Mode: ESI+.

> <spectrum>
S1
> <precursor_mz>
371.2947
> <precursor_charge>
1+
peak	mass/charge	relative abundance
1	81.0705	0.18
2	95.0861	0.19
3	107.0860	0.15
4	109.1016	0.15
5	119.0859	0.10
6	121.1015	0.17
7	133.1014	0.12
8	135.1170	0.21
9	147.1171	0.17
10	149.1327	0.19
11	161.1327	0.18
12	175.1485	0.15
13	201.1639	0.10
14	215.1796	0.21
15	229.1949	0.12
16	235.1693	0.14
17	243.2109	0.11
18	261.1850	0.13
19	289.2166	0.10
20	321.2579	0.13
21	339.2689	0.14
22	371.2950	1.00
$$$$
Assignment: Ion formula C25H39O2+; adduct and structure open. Likely class: Steroids and steroid derivatives. Estimated probability 1.00. tR 389 s.
Peak assignments: m/z 81.0705 C6H9+; m/z 95.0861 C7H11+; m/z 107.0860 C8H11+; m/z 109.1016 C8H13+; m/z 119.0859 C9H11+; m/z 133.1014 C10H13+; m/z 135.1170 C10H15+; m/z 147.1171 C11H15+; m/z 149.1327 C11H17+; m/z 161.1327 C12H17+; m/z 175.1485 C13H19+ loss of C12H20O2; m/z 201.1639 C15H21+ loss of C10H18O2; m/z 215.1796 C16H23+ loss of C9H16O2; m/z 229.1949 C17H25+ loss of C8H14O2; m/z 235.1693 C15H23O2+ loss of C10H16; m/z 243.2109 C18H27+ loss of C7H12O2; m/z 261.1850 C17H25O2+ loss of C8H14; m/z 289.2166 C19H29O2+ loss of C6H10; m/z 321.2579 C24H33+ loss of CH6O2; m/z 339.2689 C24H35O+ loss of CH4O; m/z 371.2950 C25H39O2+ (precursor)

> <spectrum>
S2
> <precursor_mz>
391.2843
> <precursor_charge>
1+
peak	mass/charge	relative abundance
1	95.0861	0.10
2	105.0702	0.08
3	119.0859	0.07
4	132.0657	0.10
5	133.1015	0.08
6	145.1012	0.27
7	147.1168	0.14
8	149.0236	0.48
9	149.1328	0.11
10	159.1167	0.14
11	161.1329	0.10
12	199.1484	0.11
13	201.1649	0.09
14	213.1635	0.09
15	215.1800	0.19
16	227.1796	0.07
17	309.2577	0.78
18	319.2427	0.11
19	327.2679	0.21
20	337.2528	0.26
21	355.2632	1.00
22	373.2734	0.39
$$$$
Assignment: 12-Ketolithocholic acid, C24H38O4, [M+H]+, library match (level 2). SMILES C1CC2C(CC(=O)C3(C)C(C(C)CCC(=O)O)CCC23)C2(C)CCC(O)CC12. tR 335 s.
Peak assignments: m/z 95.0861 C7H11+; m/z 105.0702 C8H9+; m/z 119.0859 C9H11+; m/z 133.1015 C10H13+; m/z 145.1012 C11H13+; m/z 147.1168 C11H15+; m/z 149.1328 C11H17+; m/z 159.1167 C12H15+; m/z 161.1329 C12H17+; m/z 199.1484 C15H19+ loss of C9H20O4; m/z 201.1649 C15H21+ loss of C9H18O4; m/z 213.1635 C16H21+ loss of C8H18O4; m/z 215.1800 C16H23+ loss of C8H16O4; m/z 227.1796 C17H23+ loss of C7H16O4; m/z 309.2577 C23H33+ loss of CH6O4; m/z 319.2427 C24H31+ loss of H8O4; m/z 327.2679 C23H35O+ loss of CH2O2 + H2O; m/z 337.2528 C24H33O+ loss of 3 H2O; m/z 355.2632 C24H35O2+ loss of 2 H2O; m/z 373.2734 C24H37O3+ loss of H2O

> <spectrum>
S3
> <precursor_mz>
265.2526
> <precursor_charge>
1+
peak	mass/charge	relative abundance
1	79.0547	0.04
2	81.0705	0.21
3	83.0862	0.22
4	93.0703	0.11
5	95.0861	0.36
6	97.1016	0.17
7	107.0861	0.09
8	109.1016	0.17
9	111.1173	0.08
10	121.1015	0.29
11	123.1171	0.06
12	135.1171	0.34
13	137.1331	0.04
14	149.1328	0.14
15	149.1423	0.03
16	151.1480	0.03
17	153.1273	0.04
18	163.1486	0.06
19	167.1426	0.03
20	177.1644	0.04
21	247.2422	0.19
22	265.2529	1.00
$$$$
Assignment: FA 18:1, C18H34O2, [M+H-H2O]+ (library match). tR 444 s.
Peak assignments: m/z 79.0547 C6H7+ loss of C12H26O; m/z 81.0705 C6H9+ loss of C12H24O; m/z 83.0862 C6H11+ loss of C12H22O; m/z 93.0703 C7H9+ loss of C11H24O; m/z 95.0861 C7H11+ loss of C11H22O; m/z 97.1016 C7H13+ loss of C11H20O; m/z 107.0861 C8H11+ loss of C10H22O; m/z 109.1016 C8H13+ loss of C10H20O; m/z 111.1173 C8H15+ loss of C10H18O; m/z 123.1171 C9H15+ loss of C9H18O; m/z 135.1171 C10H15+ loss of C8H18O; m/z 137.1331 C10H17+ loss of C8H16O; m/z 149.1328 C11H17+ loss of C7H16O; m/z 151.1480 C11H19+ loss of C7H14O; m/z 153.1273 C10H17O+ loss of C8H16; m/z 163.1486 C12H19+ loss of C6H14O; m/z 177.1644 C13H21+ loss of C5H12O; m/z 247.2422 C18H31+ loss of H2O; m/z 265.2529 C18H33O+ (precursor)

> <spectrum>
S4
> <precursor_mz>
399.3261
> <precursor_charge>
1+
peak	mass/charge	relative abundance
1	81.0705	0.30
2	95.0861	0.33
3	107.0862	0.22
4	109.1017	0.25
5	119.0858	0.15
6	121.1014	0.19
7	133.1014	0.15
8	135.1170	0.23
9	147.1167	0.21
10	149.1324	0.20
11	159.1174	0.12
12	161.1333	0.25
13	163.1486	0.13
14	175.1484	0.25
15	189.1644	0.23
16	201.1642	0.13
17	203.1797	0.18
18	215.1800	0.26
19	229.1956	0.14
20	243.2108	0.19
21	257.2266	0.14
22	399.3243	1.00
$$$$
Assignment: Level 3: related to the [M+H-2H2O]+ ion of 5beta-Cholestane-3alpha,7alpha,26-triol, CC(CO)CCCC(C)C1CCC2C3C(O)CC4CC(O)CCC4(C)C3CCC12C, with +O -H2 (+13.9793 Da). (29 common, 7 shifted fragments) That gives C27H43O2+. Probably CH2 oxidized to a carbonyl; the site is not known. The formula is firmer than the structure. tR 374 s.
Peak assignments: m/z 95.0861 C7H11+; m/z 107.0862 C8H11+; m/z 109.1017 C8H13+; m/z 119.0858 C9H11+; m/z 133.1014 C10H13+; m/z 135.1170 C10H15+; m/z 147.1167 C11H15+; m/z 149.1324 C11H17+; m/z 159.1174 C12H15+; m/z 161.1333 C12H17+; m/z 163.1486 C12H19+; m/z 175.1484 C13H19+; m/z 189.1644 C14H21+; m/z 201.1642 C15H21+ loss of C12H22O2; m/z 203.1797 C15H23+ loss of C12H20O2; m/z 215.1800 C16H23+ loss of C11H20O2; m/z 229.1956 C17H25+ loss of C10H18O2; m/z 243.2108 C18H27+ loss of C9H16O2; m/z 257.2266 C19H29+ loss of C8H14O2; m/z 399.3243 C27H43O2+ (precursor)

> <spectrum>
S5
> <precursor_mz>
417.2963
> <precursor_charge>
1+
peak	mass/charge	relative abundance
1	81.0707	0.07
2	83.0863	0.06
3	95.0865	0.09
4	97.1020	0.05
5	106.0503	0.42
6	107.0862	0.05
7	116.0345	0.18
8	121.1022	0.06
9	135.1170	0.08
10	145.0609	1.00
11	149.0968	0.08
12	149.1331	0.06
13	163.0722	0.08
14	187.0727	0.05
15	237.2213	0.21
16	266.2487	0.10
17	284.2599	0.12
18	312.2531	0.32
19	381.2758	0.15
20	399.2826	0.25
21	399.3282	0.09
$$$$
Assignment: Likely formula C21H40N2O6 ([M+H]+, ion C21H41N2O6+). Likely class: Carboxylic acids and derivatives. Estimated probability 0.97. tR 359 s.
Possible structures for C21H40N2O6 [M+H]+ (probability): CCCCCCCCCCCCCC(O)CC(=O)NCC(=O)NC(CO)C(=O)O (in silico): 15%; CC(C)CCCCCCCCCCC(O)CC(=O)NCC(=O)NC(CO)C(=O)O (in silico): 6%; other: 79%
Peak assignments: m/z 81.0707 C6H9+; m/z 83.0863 C6H11+; m/z 95.0865 C7H11+; m/z 97.1020 C7H13+; m/z 106.0503 C3H8NO3+; m/z 107.0862 C8H11+; m/z 116.0345 C4H6NO3+; m/z 135.1170 C10H15+; m/z 145.0609 C5H9N2O3+; m/z 149.0968 C10H13O+; m/z 149.1331 C11H17+; m/z 163.0722 C5H11N2O4+; m/z 187.0727 C7H11N2O4+; m/z 237.2213 C16H29O+ loss of C5H12N2O5; m/z 266.2487 C17H32NO+ loss of C4H9NO5; m/z 284.2599 C17H34NO2+ loss of C4H7NO4; m/z 312.2531 C18H34NO3+ loss of C3H7NO3; m/z 381.2758 C21H37N2O4+ loss of 2 H2O

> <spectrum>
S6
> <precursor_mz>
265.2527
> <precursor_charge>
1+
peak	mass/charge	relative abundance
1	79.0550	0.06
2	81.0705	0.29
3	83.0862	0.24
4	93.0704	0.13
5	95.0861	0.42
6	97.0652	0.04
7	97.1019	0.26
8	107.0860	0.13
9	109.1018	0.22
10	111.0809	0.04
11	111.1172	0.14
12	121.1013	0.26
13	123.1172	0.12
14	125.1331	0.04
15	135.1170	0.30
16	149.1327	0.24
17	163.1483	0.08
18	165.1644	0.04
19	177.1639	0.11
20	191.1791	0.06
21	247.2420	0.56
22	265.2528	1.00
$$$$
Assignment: Ion formula C18H33O+; adduct and structure open. Likely class: Fatty Acyls. Estimated probability 1.00. tR 405 s.
Peak assignments: m/z 79.0550 C6H7+ loss of C12H26O; m/z 81.0705 C6H9+ loss of C12H24O; m/z 83.0862 C6H11+ loss of C12H22O; m/z 93.0704 C7H9+ loss of C11H24O; m/z 95.0861 C7H11+ loss of C11H22O; m/z 97.0652 C6H9O+ loss of C12H24; m/z 97.1019 C7H13+ loss of C11H20O; m/z 107.0860 C8H11+ loss of C10H22O; m/z 109.1018 C8H13+ loss of C10H20O; m/z 111.0809 C7H11O+ loss of C11H22; m/z 111.1172 C8H15+ loss of C10H18O; m/z 123.1172 C9H15+ loss of C9H18O; m/z 125.1331 C9H17+ loss of C9H16O; m/z 135.1170 C10H15+ loss of C8H18O; m/z 149.1327 C11H17+ loss of C7H16O; m/z 163.1483 C12H19+ loss of C6H14O; m/z 165.1644 C12H21+ loss of C6H12O; m/z 177.1639 C13H21+ loss of C5H12O; m/z 191.1791 C14H23+ loss of C4H10O; m/z 247.2420 C18H31+ loss of H2O; m/z 265.2528 C18H33O+ (precursor)

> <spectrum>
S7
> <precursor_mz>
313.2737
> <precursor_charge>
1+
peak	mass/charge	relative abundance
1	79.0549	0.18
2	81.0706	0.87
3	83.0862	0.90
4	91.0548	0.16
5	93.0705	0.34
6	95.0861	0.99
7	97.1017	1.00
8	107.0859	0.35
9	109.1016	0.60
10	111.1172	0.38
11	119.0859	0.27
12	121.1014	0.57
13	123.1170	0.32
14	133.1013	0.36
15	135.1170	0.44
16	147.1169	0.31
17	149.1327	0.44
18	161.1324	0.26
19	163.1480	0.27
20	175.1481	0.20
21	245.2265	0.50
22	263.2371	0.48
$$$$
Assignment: Ion formula C19H37O3+; adduct and structure open. Likely class: Fatty Acyls. Estimated probability 0.99. tR 422 s.
Peak assignments: m/z 79.0549 C6H7+; m/z 81.0706 C6H9+; m/z 83.0862 C6H11+; m/z 91.0548 C7H7+; m/z 93.0705 C7H9+; m/z 95.0861 C7H11+; m/z 97.1017 C7H13+; m/z 107.0859 C8H11+; m/z 109.1016 C8H13+; m/z 111.1172 C8H15+; m/z 119.0859 C9H11+ loss of C10H26O3; m/z 123.1170 C9H15+ loss of C10H22O3; m/z 133.1013 C10H13+ loss of C9H24O3; m/z 135.1170 C10H15+ loss of C9H22O3; m/z 147.1169 C11H15+ loss of C8H22O3; m/z 149.1327 C11H17+ loss of C8H20O3; m/z 161.1324 C12H17+ loss of C7H20O3; m/z 163.1480 C12H19+ loss of C7H18O3; m/z 245.2265 C18H29+ loss of CH8O3; m/z 263.2371 C18H31O+ loss of CH6O2

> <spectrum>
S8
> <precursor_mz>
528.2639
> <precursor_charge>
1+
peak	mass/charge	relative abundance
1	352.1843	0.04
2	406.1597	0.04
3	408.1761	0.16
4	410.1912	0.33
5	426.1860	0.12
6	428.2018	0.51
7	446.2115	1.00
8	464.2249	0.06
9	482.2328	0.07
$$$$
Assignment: Unassigned. tR 348 s.

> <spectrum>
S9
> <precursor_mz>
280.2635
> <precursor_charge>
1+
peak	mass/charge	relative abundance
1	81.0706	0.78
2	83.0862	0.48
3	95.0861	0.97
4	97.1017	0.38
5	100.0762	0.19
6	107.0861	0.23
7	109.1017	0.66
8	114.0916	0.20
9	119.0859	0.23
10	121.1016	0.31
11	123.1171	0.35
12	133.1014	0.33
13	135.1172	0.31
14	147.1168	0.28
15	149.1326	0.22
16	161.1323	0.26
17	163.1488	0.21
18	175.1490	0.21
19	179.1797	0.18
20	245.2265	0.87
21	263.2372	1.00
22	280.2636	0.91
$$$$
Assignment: Ion formula C18H34NO+; adduct and structure open. Estimated probability 1.00. tR 413 s.
Peak assignments: m/z 81.0706 C6H9+ loss of C12H25NO; m/z 83.0862 C6H11+ loss of C12H23NO; m/z 95.0861 C7H11+ loss of C11H23NO; m/z 97.1017 C7H13+ loss of C11H21NO; m/z 100.0762 C5H10NO+ loss of C13H24; m/z 107.0861 C8H11+ loss of C10H23NO; m/z 109.1017 C8H13+ loss of C10H21NO; m/z 114.0916 C6H12NO+ loss of C12H22; m/z 119.0859 C9H11+ loss of C9H23NO; m/z 123.1171 C9H15+ loss of C9H19NO; m/z 133.1014 C10H13+ loss of C8H21NO; m/z 135.1172 C10H15+ loss of C8H19NO; m/z 147.1168 C11H15+ loss of C7H19NO; m/z 149.1326 C11H17+ loss of C7H17NO; m/z 163.1488 C12H19+ loss of C6H15NO; m/z 179.1797 C13H23+ loss of C5H11NO; m/z 245.2265 C18H29+ loss of H2O + NH3; m/z 263.2372 C18H31O+ loss of NH3; m/z 280.2636 C18H34NO+ (precursor)

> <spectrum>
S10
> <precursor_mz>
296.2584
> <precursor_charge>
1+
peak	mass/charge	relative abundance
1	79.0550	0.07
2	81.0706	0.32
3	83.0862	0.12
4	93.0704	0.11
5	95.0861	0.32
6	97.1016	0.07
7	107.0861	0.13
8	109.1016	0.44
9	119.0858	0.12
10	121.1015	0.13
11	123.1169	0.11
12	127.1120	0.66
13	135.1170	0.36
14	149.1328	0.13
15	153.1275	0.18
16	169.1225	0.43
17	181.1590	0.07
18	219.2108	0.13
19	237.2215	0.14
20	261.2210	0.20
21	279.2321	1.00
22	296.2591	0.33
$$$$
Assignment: Ion formula C18H34NO2+; adduct and structure open. Estimated probability 0.98. tR 363 s.
Peak assignments: m/z 79.0550 C6H7+; m/z 81.0706 C6H9+; m/z 83.0862 C6H11+; m/z 93.0704 C7H9+; m/z 95.0861 C7H11+; m/z 97.1016 C7H13+ loss of C11H21NO2; m/z 107.0861 C8H11+ loss of C10H23NO2; m/z 109.1016 C8H13+ loss of C10H21NO2; m/z 119.0858 C9H11+ loss of C9H23NO2; m/z 123.1169 C9H15+ loss of C9H19NO2; m/z 127.1120 C8H15O+ loss of C10H19NO; m/z 135.1170 C10H15+ loss of C8H19NO2; m/z 149.1328 C11H17+ loss of C7H17NO2; m/z 153.1275 C10H17O+ loss of C8H17NO; m/z 169.1225 C10H17O2+ loss of C8H17N; m/z 181.1590 C12H21O+ loss of C6H13NO; m/z 219.2108 C16H27+ loss of C2H7NO2; m/z 237.2215 C16H29O+ loss of C2H5NO; m/z 261.2210 C18H29O+ loss of H2O + NH3; m/z 279.2321 C18H31O2+ loss of NH3; m/z 296.2591 C18H34NO2+ (precursor)

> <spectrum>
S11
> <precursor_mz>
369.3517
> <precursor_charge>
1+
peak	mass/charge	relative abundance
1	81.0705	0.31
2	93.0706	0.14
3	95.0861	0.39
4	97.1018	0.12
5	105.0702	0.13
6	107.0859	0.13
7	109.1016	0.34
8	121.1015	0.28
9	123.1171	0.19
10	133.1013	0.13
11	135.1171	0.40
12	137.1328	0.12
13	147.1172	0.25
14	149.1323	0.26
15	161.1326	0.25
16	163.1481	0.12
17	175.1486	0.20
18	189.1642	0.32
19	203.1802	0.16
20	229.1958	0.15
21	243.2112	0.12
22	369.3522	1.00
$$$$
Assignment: Ion formula C27H45+; adduct and structure open. Estimated probability 1.00. tR 452 s.
Peak assignments: m/z 81.0705 C6H9+; m/z 93.0706 C7H9+; m/z 95.0861 C7H11+; m/z 97.1018 C7H13+; m/z 105.0702 C8H9+; m/z 107.0859 C8H11+; m/z 109.1016 C8H13+; m/z 123.1171 C9H15+; m/z 133.1013 C10H13+; m/z 135.1171 C10H15+; m/z 137.1328 C10H17+; m/z 147.1172 C11H15+; m/z 149.1323 C11H17+; m/z 161.1326 C12H17+; m/z 163.1481 C12H19+; m/z 175.1486 C13H19+ loss of C14H26; m/z 189.1642 C14H21+ loss of C13H24; m/z 203.1802 C15H23+ loss of C12H22; m/z 229.1958 C17H25+ loss of C10H20; m/z 243.2112 C18H27+ loss of C9H18; m/z 369.3522 C27H45+ (precursor)

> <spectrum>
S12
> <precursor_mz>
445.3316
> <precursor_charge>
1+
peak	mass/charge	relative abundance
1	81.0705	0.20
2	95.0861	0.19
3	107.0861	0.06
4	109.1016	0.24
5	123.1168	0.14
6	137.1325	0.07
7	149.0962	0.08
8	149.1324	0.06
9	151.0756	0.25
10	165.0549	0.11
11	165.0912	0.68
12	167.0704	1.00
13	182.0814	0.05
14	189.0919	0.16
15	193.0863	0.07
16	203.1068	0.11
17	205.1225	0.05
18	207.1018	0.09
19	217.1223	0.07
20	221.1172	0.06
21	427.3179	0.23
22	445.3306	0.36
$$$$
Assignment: Ion formula probably C28H45O4+. Estimated probability 0.78. tR 410 s.
Peak assignments: m/z 81.0705 C6H9+; m/z 95.0861 C7H11+; m/z 107.0861 C8H11+; m/z 109.1016 C8H13+; m/z 123.1168 C9H15+; m/z 137.1325 C10H17+; m/z 149.0962 C10H13O+; m/z 149.1324 C11H17+; m/z 151.0756 C9H11O2+; m/z 165.0549 C9H9O3+; m/z 165.0912 C10H13O2+; m/z 167.0704 C9H11O3+; m/z 189.0919 C12H13O2+; m/z 193.0863 C11H13O3+; m/z 203.1068 C13H15O2+; m/z 205.1225 C13H17O2+; m/z 207.1018 C12H15O3+; m/z 217.1223 C14H17O2+; m/z 221.1172 C13H17O3+; m/z 445.3306 C28H45O4+ (precursor)

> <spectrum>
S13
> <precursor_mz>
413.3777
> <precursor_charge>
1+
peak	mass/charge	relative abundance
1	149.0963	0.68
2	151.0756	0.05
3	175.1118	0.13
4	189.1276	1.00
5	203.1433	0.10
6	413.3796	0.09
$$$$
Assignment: Ion formula C29H49O+; adduct and structure open. Estimated probability 1.00. tR 449 s.
Peak assignments: m/z 149.0963 C10H13O+; m/z 175.1118 C12H15O+; m/z 189.1276 C13H17O+; m/z 203.1433 C14H19O+; m/z 413.3796 C29H49O+ (precursor)

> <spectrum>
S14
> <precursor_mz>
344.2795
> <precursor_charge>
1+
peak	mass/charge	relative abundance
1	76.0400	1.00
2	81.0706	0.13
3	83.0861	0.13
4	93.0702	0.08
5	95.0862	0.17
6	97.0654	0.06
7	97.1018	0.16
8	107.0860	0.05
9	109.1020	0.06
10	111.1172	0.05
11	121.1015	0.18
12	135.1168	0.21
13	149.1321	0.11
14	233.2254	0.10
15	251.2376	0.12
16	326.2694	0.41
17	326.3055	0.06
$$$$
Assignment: Ion formula C19H38NO4+; adduct and structure open. Estimated probability 1.00. tR 396 s.
Peak assignments: m/z 76.0400 C2H6NO2+; m/z 81.0706 C6H9+; m/z 83.0861 C6H11+; m/z 93.0702 C7H9+; m/z 95.0862 C7H11+; m/z 97.0654 C6H9O+; m/z 97.1018 C7H13+; m/z 107.0860 C8H11+; m/z 109.1020 C8H13+; m/z 111.1172 C8H15+; m/z 135.1168 C10H15+; m/z 149.1321 C11H17+ loss of C8H21NO4; m/z 251.2376 C17H31O+ loss of C2H7NO3; m/z 326.2694 C19H36NO3+ loss of H2O

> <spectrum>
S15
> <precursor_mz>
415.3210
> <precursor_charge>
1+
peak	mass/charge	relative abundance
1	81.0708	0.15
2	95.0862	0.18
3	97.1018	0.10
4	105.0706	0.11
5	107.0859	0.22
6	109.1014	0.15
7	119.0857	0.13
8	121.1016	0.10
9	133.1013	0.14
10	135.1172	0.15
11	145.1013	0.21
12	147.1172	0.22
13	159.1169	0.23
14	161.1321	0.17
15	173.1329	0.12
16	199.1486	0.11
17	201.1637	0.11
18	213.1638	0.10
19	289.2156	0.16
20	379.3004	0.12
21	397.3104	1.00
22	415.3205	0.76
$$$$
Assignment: Ion formula C27H43O3+; adduct and structure open. Estimated probability 1.00. tR 377 s.
Peak assignments: m/z 81.0708 C6H9+; m/z 95.0862 C7H11+; m/z 97.1018 C7H13+; m/z 105.0706 C8H9+; m/z 107.0859 C8H11+; m/z 109.1014 C8H13+; m/z 119.0857 C9H11+; m/z 133.1013 C10H13+; m/z 135.1172 C10H15+; m/z 145.1013 C11H13+; m/z 147.1172 C11H15+; m/z 159.1169 C12H15+; m/z 161.1321 C12H17+; m/z 173.1329 C13H17+; m/z 199.1486 C15H19+; m/z 201.1637 C15H21+; m/z 213.1638 C16H21+; m/z 379.3004 C27H39O+ loss of 2 H2O; m/z 397.3104 C27H41O2+ loss of H2O; m/z 415.3205 C27H43O3+ (precursor)

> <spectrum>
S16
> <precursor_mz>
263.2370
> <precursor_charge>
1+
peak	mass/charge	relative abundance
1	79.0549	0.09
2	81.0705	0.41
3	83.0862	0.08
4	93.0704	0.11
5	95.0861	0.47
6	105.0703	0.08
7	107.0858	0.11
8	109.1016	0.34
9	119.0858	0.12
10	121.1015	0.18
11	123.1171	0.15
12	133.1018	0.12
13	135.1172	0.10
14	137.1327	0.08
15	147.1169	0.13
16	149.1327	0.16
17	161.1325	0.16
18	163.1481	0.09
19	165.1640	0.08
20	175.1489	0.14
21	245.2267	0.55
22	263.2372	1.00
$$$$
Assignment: Ion formula C18H31O+; adduct and structure open. Estimated probability 1.00. tR 382 s.
Peak assignments: m/z 79.0549 C6H7+ loss of C12H24O; m/z 81.0705 C6H9+ loss of C12H22O; m/z 83.0862 C6H11+ loss of C12H20O; m/z 93.0704 C7H9+ loss of C11H22O; m/z 95.0861 C7H11+ loss of C11H20O; m/z 105.0703 C8H9+ loss of C10H22O; m/z 107.0858 C8H11+ loss of C10H20O; m/z 109.1016 C8H13+ loss of C10H18O; m/z 119.0858 C9H11+ loss of C9H20O; m/z 123.1171 C9H15+ loss of C9H16O; m/z 133.1018 C10H13+ loss of C8H18O; m/z 135.1172 C10H15+ loss of C8H16O; m/z 137.1327 C10H17+ loss of C8H14O; m/z 147.1169 C11H15+ loss of C7H16O; m/z 149.1327 C11H17+ loss of C7H14O; m/z 161.1325 C12H17+ loss of C6H14O; m/z 163.1481 C12H19+ loss of C6H12O; m/z 165.1640 C12H21+ loss of C6H10O; m/z 175.1489 C13H19+ loss of C5H12O; m/z 245.2267 C18H29+ loss of H2O; m/z 263.2372 C18H31O+ (precursor)

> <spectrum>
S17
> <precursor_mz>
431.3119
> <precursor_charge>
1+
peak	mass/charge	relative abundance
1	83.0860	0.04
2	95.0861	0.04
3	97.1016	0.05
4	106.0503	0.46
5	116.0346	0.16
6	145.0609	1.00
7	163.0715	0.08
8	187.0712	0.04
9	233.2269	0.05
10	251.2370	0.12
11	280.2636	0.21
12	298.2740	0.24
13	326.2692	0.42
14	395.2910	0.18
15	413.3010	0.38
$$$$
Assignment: Likely formula C22H42N2O6 ([M+H]+, ion C22H43N2O6+). Estimated probability 0.99. tR 372 s.
Possible structures for C22H42N2O6 [M+H]+ (probability): N-3-hydroxy-13-methyl-hexadecanoyl glycyl-serine, CC(C)CCCCCCCCCCCC(O)CC(=O)NCC(=O)NC(CO)C(=O)O: 30%; CCCCCCCCCCCCCCC(O)CC(=O)NCC(=O)NC(CO)C(=O)O (in silico): 3%; CCCC(C)CCCCCCCCCC(O)CC(=O)NCC(=O)NC(CO)C(=O)O: 3%; other: 64%
Peak assignments: m/z 83.0860 C6H11+; m/z 95.0861 C7H11+; m/z 97.1016 C7H13+; m/z 106.0503 C3H8NO3+; m/z 116.0346 C4H6NO3+; m/z 145.0609 C5H9N2O3+; m/z 163.0715 C5H11N2O4+; m/z 187.0712 C7H11N2O4+; m/z 233.2269 C17H29+ loss of C5H14N2O6; m/z 251.2370 C17H31O+ loss of C5H12N2O5; m/z 280.2636 C18H34NO+ loss of C4H9NO5; m/z 298.2740 C18H36NO2+ loss of C4H7NO4; m/z 326.2692 C19H36NO3+ loss of C3H7NO3; m/z 395.2910 C22H39N2O4+ loss of 2 H2O; m/z 413.3010 C22H41N2O5+ loss of H2O

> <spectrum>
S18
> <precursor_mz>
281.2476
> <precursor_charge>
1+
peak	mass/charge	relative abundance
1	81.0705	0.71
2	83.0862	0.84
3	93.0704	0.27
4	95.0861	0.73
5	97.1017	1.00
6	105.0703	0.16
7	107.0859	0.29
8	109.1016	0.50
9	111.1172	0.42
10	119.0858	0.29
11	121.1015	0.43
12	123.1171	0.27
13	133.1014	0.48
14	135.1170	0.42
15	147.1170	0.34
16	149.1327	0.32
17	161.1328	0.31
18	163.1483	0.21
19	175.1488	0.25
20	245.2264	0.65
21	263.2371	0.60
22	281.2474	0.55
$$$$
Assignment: Ion formula C18H33O2+; adduct and structure open. Estimated probability 1.00. tR 380 s.
Peak assignments: m/z 81.0705 C6H9+; m/z 83.0862 C6H11+ loss of C12H22O2; m/z 93.0704 C7H9+ loss of C11H24O2; m/z 95.0861 C7H11+ loss of C11H22O2; m/z 97.1017 C7H13+ loss of C11H20O2; m/z 105.0703 C8H9+ loss of C10H24O2; m/z 107.0859 C8H11+ loss of C10H22O2; m/z 109.1016 C8H13+ loss of C10H20O2; m/z 111.1172 C8H15+ loss of C10H18O2; m/z 119.0858 C9H11+ loss of C9H22O2; m/z 123.1171 C9H15+ loss of C9H18O2; m/z 133.1014 C10H13+ loss of C8H20O2; m/z 135.1170 C10H15+ loss of C8H18O2; m/z 147.1170 C11H15+ loss of C7H18O2; m/z 149.1327 C11H17+ loss of C7H16O2; m/z 163.1483 C12H19+ loss of C6H14O2; m/z 245.2264 C18H29+ loss of 2 H2O; m/z 263.2371 C18H31O+ loss of H2O; m/z 281.2474 C18H33O2+ (precursor)

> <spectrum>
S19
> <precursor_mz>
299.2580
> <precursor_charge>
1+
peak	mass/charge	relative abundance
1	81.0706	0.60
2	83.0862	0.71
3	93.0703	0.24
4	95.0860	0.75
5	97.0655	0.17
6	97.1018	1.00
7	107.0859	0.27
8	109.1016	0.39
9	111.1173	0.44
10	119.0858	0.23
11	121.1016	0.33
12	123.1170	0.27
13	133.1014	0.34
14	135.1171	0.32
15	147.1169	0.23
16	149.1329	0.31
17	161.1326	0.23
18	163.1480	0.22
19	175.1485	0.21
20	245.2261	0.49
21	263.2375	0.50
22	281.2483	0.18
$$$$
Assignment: Ion formula C18H35O3+; adduct and structure open. Estimated probability 1.00. tR 380 s.
Peak assignments: m/z 81.0706 C6H9+; m/z 83.0862 C6H11+; m/z 93.0703 C7H9+; m/z 95.0860 C7H11+; m/z 97.0655 C6H9O+; m/z 97.1018 C7H13+; m/z 107.0859 C8H11+ loss of C10H24O3; m/z 109.1016 C8H13+ loss of C10H22O3; m/z 111.1173 C8H15+ loss of C10H20O3; m/z 119.0858 C9H11+ loss of C9H24O3; m/z 123.1170 C9H15+ loss of C9H20O3; m/z 133.1014 C10H13+ loss of C8H22O3; m/z 135.1171 C10H15+ loss of C8H20O3; m/z 147.1169 C11H15+ loss of C7H20O3; m/z 149.1329 C11H17+ loss of C7H18O3; m/z 161.1326 C12H17+ loss of C6H18O3; m/z 163.1480 C12H19+ loss of C6H16O3; m/z 245.2261 C18H29+ loss of 3 H2O; m/z 263.2375 C18H31O+ loss of 2 H2O; m/z 281.2483 C18H33O2+ loss of H2O

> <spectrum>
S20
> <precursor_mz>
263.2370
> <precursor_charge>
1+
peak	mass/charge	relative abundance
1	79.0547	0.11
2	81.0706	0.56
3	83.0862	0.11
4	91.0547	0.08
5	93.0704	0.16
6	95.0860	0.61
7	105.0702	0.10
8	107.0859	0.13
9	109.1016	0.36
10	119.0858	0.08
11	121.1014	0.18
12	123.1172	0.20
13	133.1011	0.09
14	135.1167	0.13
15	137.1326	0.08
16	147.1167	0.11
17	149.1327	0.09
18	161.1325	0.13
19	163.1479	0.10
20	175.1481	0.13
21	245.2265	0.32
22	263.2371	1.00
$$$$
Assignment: Ion formula C18H31O+; adduct and structure open. Likely class: Fatty Acyls. Estimated probability 1.00. tR 418 s.
Peak assignments: m/z 79.0547 C6H7+ loss of C12H24O; m/z 81.0706 C6H9+ loss of C12H22O; m/z 83.0862 C6H11+ loss of C12H20O; m/z 91.0547 C7H7+ loss of C11H24O; m/z 93.0704 C7H9+ loss of C11H22O; m/z 95.0860 C7H11+ loss of C11H20O; m/z 105.0702 C8H9+ loss of C10H22O; m/z 107.0859 C8H11+ loss of C10H20O; m/z 109.1016 C8H13+ loss of C10H18O; m/z 119.0858 C9H11+ loss of C9H20O; m/z 123.1172 C9H15+ loss of C9H16O; m/z 133.1011 C10H13+ loss of C8H18O; m/z 135.1167 C10H15+ loss of C8H16O; m/z 137.1326 C10H17+ loss of C8H14O; m/z 147.1167 C11H15+ loss of C7H16O; m/z 149.1327 C11H17+ loss of C7H14O; m/z 161.1325 C12H17+ loss of C6H14O; m/z 163.1479 C12H19+ loss of C6H12O; m/z 175.1481 C13H19+ loss of C5H12O; m/z 245.2265 C18H29+ loss of H2O; m/z 263.2371 C18H31O+ (precursor)

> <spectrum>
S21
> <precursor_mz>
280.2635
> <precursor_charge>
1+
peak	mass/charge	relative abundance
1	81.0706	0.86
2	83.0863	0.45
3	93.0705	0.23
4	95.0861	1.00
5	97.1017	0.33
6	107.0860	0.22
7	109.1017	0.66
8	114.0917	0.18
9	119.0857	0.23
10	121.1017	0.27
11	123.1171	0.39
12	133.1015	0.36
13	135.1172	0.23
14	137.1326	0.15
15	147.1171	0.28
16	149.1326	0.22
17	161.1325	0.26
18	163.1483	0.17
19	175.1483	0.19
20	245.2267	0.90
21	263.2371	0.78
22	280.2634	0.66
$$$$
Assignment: Ion formula C18H34NO+; adduct and structure open. Likely class: Fatty Acyls. Estimated probability 0.99. tR 355 s.
Peak assignments: m/z 81.0706 C6H9+ loss of C12H25NO; m/z 83.0863 C6H11+ loss of C12H23NO; m/z 93.0705 C7H9+ loss of C11H25NO; m/z 95.0861 C7H11+ loss of C11H23NO; m/z 97.1017 C7H13+ loss of C11H21NO; m/z 107.0860 C8H11+ loss of C10H23NO; m/z 109.1017 C8H13+ loss of C10H21NO; m/z 114.0917 C6H12NO+ loss of C12H22; m/z 119.0857 C9H11+ loss of C9H23NO; m/z 123.1171 C9H15+ loss of C9H19NO; m/z 133.1015 C10H13+ loss of C8H21NO; m/z 135.1172 C10H15+ loss of C8H19NO; m/z 137.1326 C10H17+ loss of C8H17NO; m/z 147.1171 C11H15+ loss of C7H19NO; m/z 149.1326 C11H17+ loss of C7H17NO; m/z 163.1483 C12H19+ loss of C6H15NO; m/z 245.2267 C18H29+ loss of H2O + NH3; m/z 263.2371 C18H31O+ loss of NH3; m/z 280.2634 C18H34NO+ (precursor)

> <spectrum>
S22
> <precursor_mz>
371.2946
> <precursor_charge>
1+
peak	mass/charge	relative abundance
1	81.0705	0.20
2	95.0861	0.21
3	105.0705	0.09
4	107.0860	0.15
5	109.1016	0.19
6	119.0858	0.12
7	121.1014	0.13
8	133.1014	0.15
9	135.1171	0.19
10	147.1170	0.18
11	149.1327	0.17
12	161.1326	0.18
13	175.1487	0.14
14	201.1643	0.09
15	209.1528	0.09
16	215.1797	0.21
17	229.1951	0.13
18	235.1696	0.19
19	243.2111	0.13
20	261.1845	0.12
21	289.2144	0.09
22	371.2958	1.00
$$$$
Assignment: Ion formula C25H39O2+; adduct and structure open. Estimated probability 1.00. tR 362 s.
Peak assignments: m/z 81.0705 C6H9+; m/z 95.0861 C7H11+; m/z 105.0705 C8H9+; m/z 107.0860 C8H11+; m/z 109.1016 C8H13+; m/z 119.0858 C9H11+; m/z 133.1014 C10H13+; m/z 135.1171 C10H15+; m/z 147.1170 C11H15+; m/z 149.1327 C11H17+; m/z 161.1326 C12H17+; m/z 175.1487 C13H19+ loss of C12H20O2; m/z 201.1643 C15H21+ loss of C10H18O2; m/z 215.1797 C16H23+ loss of C9H16O2; m/z 229.1951 C17H25+ loss of C8H14O2; m/z 235.1696 C15H23O2+ loss of C10H16; m/z 243.2111 C18H27+ loss of C7H12O2; m/z 261.1845 C17H25O2+ loss of C8H14; m/z 371.2958 C25H39O2+ (precursor)

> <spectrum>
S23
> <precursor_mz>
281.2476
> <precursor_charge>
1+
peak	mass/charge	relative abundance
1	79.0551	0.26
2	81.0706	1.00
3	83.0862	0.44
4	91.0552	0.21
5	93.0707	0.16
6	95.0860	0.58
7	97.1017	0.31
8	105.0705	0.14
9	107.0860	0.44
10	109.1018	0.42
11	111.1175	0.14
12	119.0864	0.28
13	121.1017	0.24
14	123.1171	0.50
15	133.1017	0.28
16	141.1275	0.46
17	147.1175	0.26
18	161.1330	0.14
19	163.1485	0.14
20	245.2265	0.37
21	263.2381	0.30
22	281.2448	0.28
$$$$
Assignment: Ion formula C18H33O2+; adduct and structure open. Likely class: Fatty Acyls. Estimated probability 1.00. tR 412 s.
Peak assignments: m/z 79.0551 C6H7+; m/z 81.0706 C6H9+; m/z 83.0862 C6H11+ loss of C12H22O2; m/z 91.0552 C7H7+ loss of C11H26O2; m/z 93.0707 C7H9+ loss of C11H24O2; m/z 95.0860 C7H11+ loss of C11H22O2; m/z 97.1017 C7H13+ loss of C11H20O2; m/z 105.0705 C8H9+ loss of C10H24O2; m/z 107.0860 C8H11+ loss of C10H22O2; m/z 109.1018 C8H13+ loss of C10H20O2; m/z 111.1175 C8H15+ loss of C10H18O2; m/z 119.0864 C9H11+ loss of C9H22O2; m/z 123.1171 C9H15+ loss of C9H18O2; m/z 133.1017 C10H13+ loss of C8H20O2; m/z 141.1275 C9H17O+ loss of C9H16O; m/z 147.1175 C11H15+ loss of C7H18O2; m/z 163.1485 C12H19+ loss of C6H14O2; m/z 245.2265 C18H29+ loss of 2 H2O; m/z 263.2381 C18H31O+ loss of H2O; m/z 281.2448 C18H33O2+ (precursor)

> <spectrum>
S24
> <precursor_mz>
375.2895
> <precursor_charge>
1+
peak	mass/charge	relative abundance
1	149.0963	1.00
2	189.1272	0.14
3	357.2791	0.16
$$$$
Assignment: Ion formula C24H39O3+; adduct and structure open. Estimated probability 1.00. tR 368 s.
Peak assignments: m/z 149.0963 C10H13O+; m/z 189.1272 C13H17O+ loss of C11H22O2; m/z 357.2791 C24H37O2+ loss of H2O

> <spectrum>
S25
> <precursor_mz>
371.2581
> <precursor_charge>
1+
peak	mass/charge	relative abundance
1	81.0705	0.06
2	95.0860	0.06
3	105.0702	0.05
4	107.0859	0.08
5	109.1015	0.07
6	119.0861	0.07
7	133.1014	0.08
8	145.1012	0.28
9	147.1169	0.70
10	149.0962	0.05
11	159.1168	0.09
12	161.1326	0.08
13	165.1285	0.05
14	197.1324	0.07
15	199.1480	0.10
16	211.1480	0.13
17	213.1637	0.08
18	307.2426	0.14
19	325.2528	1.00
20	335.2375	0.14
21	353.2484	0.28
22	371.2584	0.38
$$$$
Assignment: Ion formula C24H35O3+; adduct and structure open. Likely class: Steroids and steroid derivatives. Estimated probability 1.00. tR 335 s.
Peak assignments: m/z 81.0705 C6H9+; m/z 95.0860 C7H11+; m/z 105.0702 C8H9+; m/z 107.0859 C8H11+; m/z 109.1015 C8H13+; m/z 119.0861 C9H11+; m/z 133.1014 C10H13+; m/z 145.1012 C11H13+; m/z 147.1169 C11H15+; m/z 149.0962 C10H13O+; m/z 159.1168 C12H15+; m/z 161.1326 C12H17+; m/z 165.1285 C11H17O+; m/z 197.1324 C15H17+ loss of C9H18O3; m/z 199.1480 C15H19+ loss of C9H16O3; m/z 211.1480 C16H19+ loss of C8H16O3; m/z 213.1637 C16H21+ loss of C8H14O3; m/z 307.2426 C23H31+ loss of CH2O2 + H2O; m/z 325.2528 C23H33O+ loss of CH2O2; m/z 335.2375 C24H31O+ loss of 2 H2O; m/z 353.2484 C24H33O2+ loss of H2O; m/z 371.2584 C24H35O3+ (precursor)

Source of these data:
Species: Mus musculus
Mass spectrometer: Q Exactive
Treatment: iron-deficient diet
Time: day 12
Health: healthy
Material: feces
Extract: methanol-water (4:1)
Method: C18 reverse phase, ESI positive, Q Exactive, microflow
Diet phase: returned to normal diet
Project: 09182020 Mouse diet study microflow
Tags: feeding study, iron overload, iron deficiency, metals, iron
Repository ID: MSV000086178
